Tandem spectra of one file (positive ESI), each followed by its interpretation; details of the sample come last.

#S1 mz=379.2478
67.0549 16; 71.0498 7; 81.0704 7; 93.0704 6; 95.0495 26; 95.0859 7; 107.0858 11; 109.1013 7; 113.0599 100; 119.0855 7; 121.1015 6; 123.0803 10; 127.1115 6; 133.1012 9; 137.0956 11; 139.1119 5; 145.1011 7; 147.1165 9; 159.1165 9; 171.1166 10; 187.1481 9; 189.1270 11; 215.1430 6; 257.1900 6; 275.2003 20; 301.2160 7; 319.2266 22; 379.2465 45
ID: Composition C22H35O5+; not identified further. Estimated probability 0.99. Retention 3.4 min.
Peaks: 379.2465 = C22H35O5+ precursor | 257.1900 = C18H25O+ | 215.1430 = C15H19O+ | 187.1481 = C14H19+ | 171.1166 = C13H15+ | 159.1165 = C12H15+ | 147.1165 = C11H15+ | 145.1011 = C11H13+ | 139.1119 = C9H15O+ | 137.0956 = C9H13O+ | 133.1012 = C10H13+ | 127.1115 = C8H15O+ | 123.0803 = C8H11O+ | 121.1015 = C9H13+ | 119.0855 = C9H11+ | 113.0599 = C6H9O2+ | 109.1013 = C8H13+ | 107.0858 = C8H11+ | 95.0859 = C7H11+ | 95.0495 = C6H7O+ | 93.0704 = C7H9+ | 81.0704 = C6H9+ | 71.0498 = C4H7O+ | 67.0549 = C5H7+

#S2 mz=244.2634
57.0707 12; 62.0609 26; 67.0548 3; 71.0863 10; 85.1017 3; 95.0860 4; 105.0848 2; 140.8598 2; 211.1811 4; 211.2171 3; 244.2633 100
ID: Ion C15H34NO+, likely [M+H]+ of C15H33NO; structure open. Estimated probability 0.96. Retention 2.5 min.
Peaks: 244.2633 = C15H34NO+ precursor | 95.0860 = C7H11+ | 85.1017 = C6H13+ | 71.0863 = C5H11+ | 67.0548 = C5H7+ | 62.0609 = C2H8NO+ | 57.0707 = C4H9+
Candidates for C15H33NO [M+H]+, with the chance of each: 2-(tridecan-2-ylamino)ethanol, CCCCCCCCCCCC(C)NCCO (15%) | none of these (85%)

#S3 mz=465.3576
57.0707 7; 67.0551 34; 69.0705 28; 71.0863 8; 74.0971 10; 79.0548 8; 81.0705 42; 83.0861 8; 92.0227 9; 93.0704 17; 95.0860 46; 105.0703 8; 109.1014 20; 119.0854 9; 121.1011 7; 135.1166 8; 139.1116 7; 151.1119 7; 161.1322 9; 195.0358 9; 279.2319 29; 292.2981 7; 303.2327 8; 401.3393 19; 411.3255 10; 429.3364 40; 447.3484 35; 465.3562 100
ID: Tentative composition C28H49O5+. Estimated probability 0.74. Retention 4.7 min.
Peaks: 465.3562 = C28H49O5+ precursor | 447.3484 = C28H47O4+ loss of H2O | 429.3364 = C28H45O3+ loss of 2 H2O | 303.2327 = C20H31O2+ | 279.2319 = C18H31O2+ | 161.1322 = C12H17+ | 151.1119 = C10H15O+ | 139.1116 = C9H15O+ | 135.1166 = C10H15+ | 121.1011 = C9H13+ | 119.0854 = C9H11+ | 109.1014 = C8H13+ | 105.0703 = C8H9+ | 95.0860 = C7H11+ | 93.0704 = C7H9+ | 83.0861 = C6H11+ | 81.0705 = C6H9+ | 79.0548 = C6H7+ | 71.0863 = C5H11+ | 69.0705 = C5H9+ | 67.0551 = C5H7+ | 57.0707 = C4H9+

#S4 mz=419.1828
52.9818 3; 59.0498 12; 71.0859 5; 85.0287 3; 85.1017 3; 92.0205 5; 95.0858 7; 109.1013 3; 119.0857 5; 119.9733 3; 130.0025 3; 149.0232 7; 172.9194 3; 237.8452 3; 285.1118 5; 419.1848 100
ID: Composition C24H28NaO5+; not identified further. Another ion of the same compound would help confirm this. Estimated probability 0.94. Retention 2.7 min.
Peaks: 419.1848 = C24H28NaO5+ precursor | 149.0232 = C8H5O3+ | 119.0857 = C9H11+ | 109.1013 = C8H13+ | 95.0858 = C7H11+ | 85.1017 = C6H13+ | 85.0287 = C4H5O2+ | 71.0859 = C5H11+ | 59.0498 = C3H7O+

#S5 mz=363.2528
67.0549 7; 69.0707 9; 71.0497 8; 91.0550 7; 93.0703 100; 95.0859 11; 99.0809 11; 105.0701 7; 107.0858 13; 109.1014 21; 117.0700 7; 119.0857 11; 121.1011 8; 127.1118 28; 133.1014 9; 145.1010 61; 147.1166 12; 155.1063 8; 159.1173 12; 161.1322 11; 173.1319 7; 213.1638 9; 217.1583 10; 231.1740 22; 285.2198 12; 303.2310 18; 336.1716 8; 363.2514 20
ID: Composition C22H35O4+; not identified further. Estimated probability 1.00. Retention 2.4 min.
Peaks: 363.2514 = C22H35O4+ precursor | 213.1638 = C16H21+ | 161.1322 = C12H17+ | 159.1173 = C12H15+ | 155.1063 = C9H15O2+ | 147.1166 = C11H15+ | 145.1010 = C11H13+ | 133.1014 = C10H13+ | 127.1118 = C8H15O+ | 121.1011 = C9H13+ | 119.0857 = C9H11+ | 117.0700 = C9H9+ | 109.1014 = C8H13+ | 107.0858 = C8H11+ | 105.0701 = C8H9+ | 99.0809 = C6H11O+ | 95.0859 = C7H11+ | 93.0703 = C7H9+ | 91.0550 = C7H7+ | 71.0497 = C4H7O+ | 69.0707 = C5H9+ | 67.0549 = C5H7+

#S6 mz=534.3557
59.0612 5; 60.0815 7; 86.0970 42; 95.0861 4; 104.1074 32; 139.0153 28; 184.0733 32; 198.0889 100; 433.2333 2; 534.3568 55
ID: LPC 19:2, C27H52NO7P, [M+H]+; lysophosphatidylcholine by its class-specific fragments. Retention 3.5 min.
Peaks: 534.3568 = C27H53NO7P+ precursor | 198.0889 = C6H17NO4P+ | 184.0733 = C5H15NO4P+ | 139.0153 = C3H8O4P+ | 104.1074 = C5H14NO+ | 86.0970 = C5H12N+ | 60.0815 = C3H10N+

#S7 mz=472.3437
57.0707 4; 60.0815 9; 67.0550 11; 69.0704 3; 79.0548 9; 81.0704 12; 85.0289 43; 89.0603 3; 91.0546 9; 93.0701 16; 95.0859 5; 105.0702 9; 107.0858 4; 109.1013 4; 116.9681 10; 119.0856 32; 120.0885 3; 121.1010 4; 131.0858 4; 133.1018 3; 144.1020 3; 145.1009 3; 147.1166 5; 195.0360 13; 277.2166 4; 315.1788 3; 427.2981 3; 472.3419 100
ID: Composition C29H46NO4+; not identified further. Class: Fatty Acyls. Estimated probability 0.91. Retention 3.0 min.
Peaks: 472.3419 = C29H46NO4+ precursor | 277.2166 = C18H29O2+ | 147.1166 = C11H15+ | 145.1009 = C11H13+ | 144.1020 = C7H14NO2+ | 133.1018 = C10H13+ | 131.0858 = C10H11+ | 121.1010 = C9H13+ | 119.0856 = C9H11+ | 109.1013 = C8H13+ | 107.0858 = C8H11+ | 105.0702 = C8H9+ | 95.0859 = C7H11+ | 93.0701 = C7H9+ | 91.0546 = C7H7+ | 85.0289 = C4H5O2+ | 81.0704 = C6H9+ | 79.0548 = C6H7+ | 69.0704 = C5H9+ | 67.0550 = C5H7+ | 60.0815 = C3H10N+ | 57.0707 = C4H9+

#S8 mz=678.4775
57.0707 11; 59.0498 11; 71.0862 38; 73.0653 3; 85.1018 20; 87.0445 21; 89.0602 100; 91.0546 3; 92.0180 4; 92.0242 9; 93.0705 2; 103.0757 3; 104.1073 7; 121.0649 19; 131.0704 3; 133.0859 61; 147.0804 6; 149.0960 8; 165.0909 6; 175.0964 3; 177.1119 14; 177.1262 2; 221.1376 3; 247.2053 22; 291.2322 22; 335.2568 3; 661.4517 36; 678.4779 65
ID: Composition C35H68NO11+; not identified further. Class: Phenol ethers. Estimated probability 0.99. Retention 3.3 min.
Peaks: 678.4779 = C35H68NO11+ precursor | 291.2322 = C19H31O2+ | 177.1119 = C8H17O4+ | 165.0909 = C10H13O2+ | 149.0960 = C10H13O+ | 147.0804 = C10H11O+ | 133.0859 = C6H13O3+ | 121.0649 = C8H9O+ | 89.0602 = C4H9O2+ | 87.0445 = C4H7O2+ | 85.1018 = C6H13+ | 71.0862 = C5H11+ | 59.0498 = C3H7O+ | 57.0707 = C4H9+

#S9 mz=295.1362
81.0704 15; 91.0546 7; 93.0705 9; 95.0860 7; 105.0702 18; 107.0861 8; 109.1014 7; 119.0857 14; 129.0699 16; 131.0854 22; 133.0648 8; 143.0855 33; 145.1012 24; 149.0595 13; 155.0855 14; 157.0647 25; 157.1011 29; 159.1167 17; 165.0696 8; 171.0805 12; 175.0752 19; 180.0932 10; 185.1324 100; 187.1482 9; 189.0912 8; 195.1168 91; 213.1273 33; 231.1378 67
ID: Ion C16H23O3S+, likely [M+H]+ of C16H22O3S; structure open. Estimated probability 0.90. Retention 1.9 min.
Peaks: 231.1378 = C15H19O2+ loss of CH4OS | 213.1273 = C15H17O+ loss of CH6O2S | 195.1168 = C15H15+ | 189.0912 = C12H13O2+ | 187.1482 = C14H19+ | 185.1324 = C14H17+ | 175.0752 = C11H11O2+ | 171.0805 = C12H11O+ | 165.0696 = C13H9+ | 159.1167 = C12H15+ | 157.1011 = C12H13+ | 157.0647 = C11H9O+ | 155.0855 = C12H11+ | 149.0595 = C9H9O2+ | 145.1012 = C11H13+ | 143.0855 = C11H11+ | 133.0648 = C9H9O+ | 131.0854 = C10H11+ | 129.0699 = C10H9+ | 119.0857 = C9H11+ | 109.1014 = C8H13+ | 107.0861 = C8H11+ | 105.0702 = C8H9+ | 95.0860 = C7H11+ | 93.0705 = C7H9+ | 91.0546 = C7H7+ | 81.0704 = C6H9+

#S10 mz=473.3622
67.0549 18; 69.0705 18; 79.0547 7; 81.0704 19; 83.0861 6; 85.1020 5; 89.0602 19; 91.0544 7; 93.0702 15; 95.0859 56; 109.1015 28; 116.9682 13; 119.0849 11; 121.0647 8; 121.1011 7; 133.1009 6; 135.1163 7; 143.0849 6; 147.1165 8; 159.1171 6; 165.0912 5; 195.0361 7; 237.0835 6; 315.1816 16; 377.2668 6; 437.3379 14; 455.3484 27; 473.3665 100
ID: Composition C30H49O4+; not identified further. Estimated probability 1.00. Retention 3.7 min.
Peaks: 473.3665 = C30H49O4+ precursor | 165.0912 = C10H13O2+ | 159.1171 = C12H15+ | 147.1165 = C11H15+ | 135.1163 = C10H15+ | 133.1009 = C10H13+ | 121.1011 = C9H13+ | 121.0647 = C8H9O+ | 109.1015 = C8H13+ | 95.0859 = C7H11+ | 93.0702 = C7H9+ | 91.0544 = C7H7+ | 85.1020 = C6H13+ | 83.0861 = C6H11+ | 81.0704 = C6H9+ | 79.0547 = C6H7+ | 69.0705 = C5H9+ | 67.0549 = C5H7+

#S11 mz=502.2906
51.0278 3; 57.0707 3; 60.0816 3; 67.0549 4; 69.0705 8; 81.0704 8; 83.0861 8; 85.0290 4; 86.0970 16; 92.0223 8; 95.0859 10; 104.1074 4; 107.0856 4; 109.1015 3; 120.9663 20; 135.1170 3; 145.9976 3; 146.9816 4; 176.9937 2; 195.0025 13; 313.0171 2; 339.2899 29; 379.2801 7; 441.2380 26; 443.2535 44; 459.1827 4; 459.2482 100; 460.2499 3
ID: Level 3: C23H46NO7P | [M+Na]+ | LPE 18:1 or isomer. Belongs to lysophosphatidylethanolamine. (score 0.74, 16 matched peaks). Retention 4.2 min.
Peaks: 459.2482 = C21H41NaO7P+ loss of C2H5N | 441.2380 = C21H39NaO6P+ loss of C2H7NO | 339.2899 = C21H39O3+ | 176.9937 = C3H7NaO5P+ | 145.9976 = C2H6NNaO3P+ | 135.1170 = C10H15+ | 109.1015 = C8H13+ | 107.0856 = C8H11+ | 95.0859 = C7H11+ | 83.0861 = C6H11+ | 81.0704 = C6H9+

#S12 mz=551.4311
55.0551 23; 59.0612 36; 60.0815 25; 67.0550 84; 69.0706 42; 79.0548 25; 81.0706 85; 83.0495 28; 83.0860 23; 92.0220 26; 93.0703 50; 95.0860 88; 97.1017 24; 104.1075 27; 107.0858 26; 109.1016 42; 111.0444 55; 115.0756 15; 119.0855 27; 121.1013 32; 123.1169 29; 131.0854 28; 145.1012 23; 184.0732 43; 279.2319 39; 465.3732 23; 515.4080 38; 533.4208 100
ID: Level 4: C33H58O6 | [M+H]+. Retention 5.5 min.
Peaks: 533.4208 = C33H57O5+ loss of H2O | 465.3732 = C32H49O2+ loss of CH10O4 | 279.2319 = C18H31O2+ | 184.0732 = C9H12O4+• | 145.1012 = C11H13+ | 131.0854 = C10H11+ | 123.1169 = C9H15+ | 121.1013 = C9H13+ | 119.0855 = C9H11+ | 115.0756 = C6H11O2+ | 111.0444 = C6H7O2+ | 109.1016 = C8H13+ | 107.0858 = C8H11+ | 97.1017 = C7H13+ | 95.0860 = C7H11+ | 93.0703 = C7H9+ | 83.0860 = C6H11+ | 83.0495 = C5H7O+ | 81.0706 = C6H9+ | 79.0548 = C6H7+ | 69.0706 = C5H9+ | 67.0550 = C5H7+ | 55.0551 = C4H7+

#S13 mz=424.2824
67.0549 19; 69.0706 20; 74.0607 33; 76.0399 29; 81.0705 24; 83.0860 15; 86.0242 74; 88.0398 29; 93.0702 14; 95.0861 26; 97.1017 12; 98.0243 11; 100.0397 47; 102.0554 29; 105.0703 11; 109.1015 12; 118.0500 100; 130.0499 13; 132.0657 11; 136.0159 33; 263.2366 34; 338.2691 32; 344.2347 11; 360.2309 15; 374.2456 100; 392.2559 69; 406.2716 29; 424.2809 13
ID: Best formula C20H42NO6P as [M+H]+; not identified further. Retention 4.9 min.
Peaks: 424.2809 = C20H43NO6P+ precursor | 406.2716 = C20H41NO5P+ loss of H2O | 374.2456 = C19H37NO4P+ loss of CH6O2 | 360.2309 = C18H35NO4P+ loss of C2H8O2 | 338.2691 = C20H36NO3+ loss of H7O3P | 136.0159 = C3H7NO3P+ | 132.0657 = C5H10NO3+ | 130.0499 = C5H8NO3+ | 118.0500 = C4H8NO3+ | 109.1015 = C8H13+ | 105.0703 = C8H9+ | 102.0554 = C4H8NO2+ | 100.0397 = C4H6NO2+ | 98.0243 = C4H4NO2+ | 97.1017 = C7H13+ | 95.0861 = C7H11+ | 93.0702 = C7H9+ | 88.0398 = C3H6NO2+ | 86.0242 = C3H4NO2+ | 83.0860 = C6H11+ | 81.0705 = C6H9+ | 76.0399 = C2H6NO2+ | 74.0607 = C3H8NO+ | 69.0706 = C5H9+ | 67.0549 = C5H7+

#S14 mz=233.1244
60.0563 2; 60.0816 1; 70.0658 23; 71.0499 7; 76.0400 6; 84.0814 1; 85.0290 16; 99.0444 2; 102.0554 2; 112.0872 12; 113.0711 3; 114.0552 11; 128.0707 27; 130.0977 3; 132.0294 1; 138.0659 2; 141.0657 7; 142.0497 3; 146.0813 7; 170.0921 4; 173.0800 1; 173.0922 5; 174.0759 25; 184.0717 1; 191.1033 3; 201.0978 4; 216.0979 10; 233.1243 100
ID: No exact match. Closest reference: 3-hydroxybutyroyl arginine, CC(O)CC(=O)NC(=N)NCCCC(N)C(=O)O ([M+H]+ 261.1557), shifted by -28.0313 (-C2H4). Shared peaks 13, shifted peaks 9. Formula C8H16N4O4, [M+H]+. The link is tentative. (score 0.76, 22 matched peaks). Retention 1.6 min.
Peaks: 233.1243 = C8H17N4O4+ precursor | 216.0979 = C8H14N3O4+ loss of NH3 | 191.1033 = C7H15N2O4+ loss of CH2N2 | 174.0759 = C7H12NO4+ loss of CH5N3 | 173.0922 = C7H13N2O3+ loss of CH4N2O | 146.0813 = C6H12NO3+ loss of C2H5N3O | 142.0497 = C6H8NO3+ loss of C2H9N3O | 141.0657 = C6H9N2O2+ loss of C2H8N2O2 | 138.0659 = C6H8N3O+ loss of C2H9NO3 | 132.0294 = C4H6NO4+ | 128.0707 = C6H10NO2+ | 114.0552 = C5H8NO2+ | 113.0711 = C5H9N2O+ | 112.0872 = C5H10N3+ | 102.0554 = C4H8NO2+ | 85.0290 = C4H5O2+ | 84.0814 = C5H10N+ | 76.0400 = C2H6NO2+ | 71.0499 = C4H7O+ | 70.0658 = C4H8N+

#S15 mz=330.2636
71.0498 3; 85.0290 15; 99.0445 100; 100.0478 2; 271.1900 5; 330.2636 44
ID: Composition C18H36NO4+; not identified further. Class: Fatty Acyls. Estimated probability 1.00. Retention 2.0 min.
Peaks: 330.2636 = C18H36NO4+ precursor | 99.0445 = C5H7O2+ | 85.0290 = C4H5O2+

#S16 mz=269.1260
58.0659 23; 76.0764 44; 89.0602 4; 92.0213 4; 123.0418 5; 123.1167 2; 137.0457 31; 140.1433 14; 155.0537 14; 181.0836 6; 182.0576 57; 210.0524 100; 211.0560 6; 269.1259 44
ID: Composition C14H18N2NaO2+; not identified further. Another ion of the same compound would help confirm this. Estimated probability 0.96. Retention 1.8 min.
Peaks: 269.1259 = C14H18N2NaO2+ precursor | 210.0524 = C11H9NNaO2+ loss of C3H9N | 182.0576 = C10H9NNaO+ loss of C4H9NO | 123.0418 = C5H8NaO2+ | 76.0764 = C3H10NO+ | 58.0659 = C3H8N+

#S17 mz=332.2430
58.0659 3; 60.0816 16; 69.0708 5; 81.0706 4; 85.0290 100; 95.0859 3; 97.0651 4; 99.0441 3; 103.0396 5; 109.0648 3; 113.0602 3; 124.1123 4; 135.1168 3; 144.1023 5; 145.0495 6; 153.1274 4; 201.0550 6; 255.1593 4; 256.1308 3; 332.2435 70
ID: Fragments are those of a acylcarnitine. Mass fits CAR 10:0;O, C17H33NO5, as [M+H]+. Retention 1.9 min.
Peaks: 332.2435 = C17H34NO5+ precursor | 255.1593 = C14H23O4+ loss of C3H11NO | 145.0495 = C6H9O4+ | 144.1023 = C7H14NO2+ | 103.0396 = C4H7O3+ | 85.0290 = C4H5O2+ | 81.0706 = C6H9+ | 69.0708 = C5H9+ | 60.0816 = C3H10N+

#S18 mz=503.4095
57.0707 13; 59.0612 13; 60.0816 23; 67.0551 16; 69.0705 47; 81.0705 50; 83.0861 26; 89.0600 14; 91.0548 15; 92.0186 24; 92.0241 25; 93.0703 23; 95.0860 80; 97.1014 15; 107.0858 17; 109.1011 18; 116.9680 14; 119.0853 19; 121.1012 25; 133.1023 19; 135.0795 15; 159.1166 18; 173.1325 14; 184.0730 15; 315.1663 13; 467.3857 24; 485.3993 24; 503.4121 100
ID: Composition C32H55O4+; not identified further. Estimated probability 0.95. Retention 5.3 min.
Peaks: 503.4121 = C32H55O4+ precursor | 485.3993 = C32H53O3+ loss of H2O | 184.0730 = C9H12O4+• | 173.1325 = C13H17+ | 159.1166 = C12H15+ | 133.1023 = C10H13+ | 121.1012 = C9H13+ | 119.0853 = C9H11+ | 109.1011 = C8H13+ | 107.0858 = C8H11+ | 97.1014 = C7H13+ | 95.0860 = C7H11+ | 93.0703 = C7H9+ | 91.0548 = C7H7+ | 83.0861 = C6H11+ | 81.0705 = C6H9+ | 69.0705 = C5H9+ | 67.0551 = C5H7+ | 57.0707 = C4H9+

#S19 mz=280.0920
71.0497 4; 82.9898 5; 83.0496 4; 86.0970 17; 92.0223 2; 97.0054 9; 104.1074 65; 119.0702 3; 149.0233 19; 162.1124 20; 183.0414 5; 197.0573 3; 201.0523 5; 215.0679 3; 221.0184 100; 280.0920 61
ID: Glycero-3-phosphocholine, C[N+](C)(C)CCOP(=O)([O-])OCC(O)CO; C8H20NO6P, [M+Na]+. No standard was run. Class: Glycerophospholipids. Estimated probability 0.94. Retention 1.6 min.
Peaks: 280.0920 = C8H20NNaO6P+ precursor | 221.0184 = C5H11NaO6P+ (*CCOP(=O)([O-])OCC(O)CO) | 201.0523 = C5H14O6P+ loss of C3H6NNa | 183.0414 = C5H12O5P+ loss of C3H8NNaO | 162.1124 = C7H16NO3+ | 104.1074 = C5H14NO+ choline | 86.0970 = C5H12N+ | 83.0496 = C5H7O+ | 71.0497 = C4H7O+
Candidates for C8H20NO6P [M+Na]+, with the chance of each: Glycero-3-phosphocholine, C[N+](C)(C)CCOP(=O)([O-])OCC(O)CO (94%) | none of these (6%)

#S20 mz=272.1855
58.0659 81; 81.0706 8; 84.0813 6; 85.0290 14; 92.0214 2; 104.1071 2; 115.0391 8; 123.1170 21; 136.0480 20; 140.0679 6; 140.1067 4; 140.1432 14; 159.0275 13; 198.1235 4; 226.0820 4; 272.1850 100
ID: Ion C14H26NO4+, likely [M+H]+ of C14H25NO4; structure open. Class: Fatty Acyls. Estimated probability 0.92. Retention 1.7 min.
Peaks: 272.1850 = C14H26NO4+ precursor | 140.1432 = C9H18N+ | 140.1067 = C8H14NO+ | 123.1170 = C9H15+ | 115.0391 = C5H7O3+ | 85.0290 = C4H5O2+ | 84.0813 = C5H10N+ | 81.0706 = C6H9+ | 58.0659 = C3H8N+
Candidates for C14H25NO4 [M+H]+, with the chance of each: COC(=O)CCC(=O)OC1CC(C)(C)NC(C)(C)C1 (25%) | CC1(C)CC(OC(=O)CCCC(=O)O)CC(C)(C)N1 (23%) | CC(CC(=O)OC1CC(C)(C)NC(C)(C)C1)C(=O)O (4%) | none of these (48%)

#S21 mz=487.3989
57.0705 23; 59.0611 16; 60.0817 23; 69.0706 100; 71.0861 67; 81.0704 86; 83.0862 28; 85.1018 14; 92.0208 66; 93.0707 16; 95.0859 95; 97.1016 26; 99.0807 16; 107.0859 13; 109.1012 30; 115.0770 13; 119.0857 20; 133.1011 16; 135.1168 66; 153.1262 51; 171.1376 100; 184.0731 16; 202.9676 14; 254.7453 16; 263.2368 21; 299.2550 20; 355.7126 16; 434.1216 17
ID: Ion C28H55O6+, likely [M+H]+ of C28H54O6; structure open. Class: Fatty Acyls. Estimated probability 0.93. Retention 4.8 min.
Peaks: 184.0731 = C9H12O4+• | 171.1376 = C10H19O2+ | 135.1168 = C10H15+ | 133.1011 = C10H13+ | 119.0857 = C9H11+ | 109.1012 = C8H13+ | 107.0859 = C8H11+ | 99.0807 = C6H11O+ | 97.1016 = C7H13+ | 95.0859 = C7H11+ | 93.0707 = C7H9+ | 85.1018 = C6H13+ | 83.0862 = C6H11+ | 81.0704 = C6H9+ | 71.0861 = C5H11+ | 69.0706 = C5H9+ | 57.0705 = C4H9+
Candidates for C28H54O6 [M+H]+, with the chance of each: CCCCCCCCC(O)C(CCCCCCCC(=O)O)OC(=O)CC(C)CCCC(C)(C)O (30%) | CCCCCCCCC(OC(=O)CC(C)CCCC(C)(C)O)C(O)CCCCCCCC(=O)O (6%) | none of these (64%)

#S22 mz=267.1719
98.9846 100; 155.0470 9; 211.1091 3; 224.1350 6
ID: Tributyl phosphate, CCCCOP(=O)(OCCCC)OCCCC; C12H27O4P, [M+H]+. No standard was run. Class: Organic phosphoric acids and derivatives. Estimated probability 0.91. Retention 2.9 min.
Peaks: 155.0470 = C4H12O4P+ | 98.9846 = H4O4P+
Candidates for C12H27O4P [M+H]+, with the chance of each: Tributyl phosphate, CCCCOP(=O)(OCCCC)OCCCC (91%) | none of these (9%)

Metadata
Organism: Homo sapiens
Instrument: Q-Exactive MS
Study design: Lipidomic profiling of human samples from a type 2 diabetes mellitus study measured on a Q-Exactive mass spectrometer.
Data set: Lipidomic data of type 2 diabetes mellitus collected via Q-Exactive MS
Tags: metabolomics
Accession: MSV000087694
